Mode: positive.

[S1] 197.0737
91.0565 9
93.0736 4
103.0538 20 C8H7+
105.0699 20 C8H9+
106.0698 5
117.0572 8
120.0796 100 C8H10N+
121.0847 14
130.0648 28 C9H8N+
131.0633 10 C5H11N2S+
132.0696 23
133.0701 7
135.0450 4
136.0213 6 C7H6NS+
137.0370 12
138.0490 6
145.0749 8 C9H9N2+
146.0844 11
147.0898 16 C9H11N2+
152.0494 11
163.0316 29 C8H7N2S+
164.0390 72
165.0387 4
174.9749 5
176.9792 7
177.0448 6
179.0624 50 C9H11N2S+
Ion C9H13N2OS+; neutral C9H12N2OS, RDBE 5; structure open. Elutes at 163 s.

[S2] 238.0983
115.0544 3 C9H7+
116.0616 4
125.0147 100 C7H6Cl+ chlorobenzyl
126.0178 5
127.0115 29
128.0612 6
129.0685 5 C10H9+
130.0762 3
141.0093 4 C7H6ClO+
143.0846 2 C11H11+
144.0927 4
149.0149 2 C9H6Cl+
151.0301 9 C9H8Cl+
152.0257 6 C8H7ClN+
153.0275 3
153.0690 4
154.0772 7
157.0877 2
163.0300 12 C10H8Cl+
165.0096 6 C9H6ClO+
179.0613 11 C11H12Cl+
181.0586 3
189.0450 3 C12H10Cl+
207.0560 4 C12H12ClO+
220.0879 6 C13H15ClN+
Neutral formula C13H16ClNO ([M+H]+); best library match Ketamine, SMILES CNC1(c2ccccc2Cl)CCCCC1=O. (Benzenoids > Benzene and substituted derivatives). Elutes at 171 s.

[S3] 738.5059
91.0544 5 C7H7+
107.0862 4 C8H11+
131.0846 5 C10H11+
145.1022 4
184.0720 48 C5H15NO4P+
185.0769 24
186.0781 13
187.0780 3
201.1630 5 C15H21+
239.2340 6 C16H31O+
313.2729 40 C19H37O3+
314.2791 10
328.2631 8 C22H34NO+
359.2565 8 C23H35O3+
367.2951 4
597.4885 100 C39H65O4+
598.4911 41
599.4918 11
735.5574 6
The ion is C41H73NO8P+. Class: Glycerophospholipids. Elutes at 593 s.

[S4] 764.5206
95.0828 4
184.0733 4
190.9041 5
239.2343 6 C16H31O+
313.2744 6 C19H37O3+
385.2726 6
623.5026 100 C41H67O4+
624.5059 50 C37H71NO4P+
625.5175 11 C41H69O4+
764.5148 4 C43H75NO8P+ (precursor)
[M+H]+ of PE 38:6, C43H74NO8P (rule-based lipid annotation). Elutes at 618 s.

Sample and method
Source: Mus musculus
MS platform: maXis
Study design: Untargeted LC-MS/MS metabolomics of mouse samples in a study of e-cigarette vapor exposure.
Preparation in this study: Standard methanol extraction; Bruker maXis Impact, C18 reversed-phase UHPLC, positive-mode LC-MS/MS, 12 min gradient, 5 uL injection.
Extract: methanol
Method: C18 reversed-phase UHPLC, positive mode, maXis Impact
Data set: SEED - - E-cig
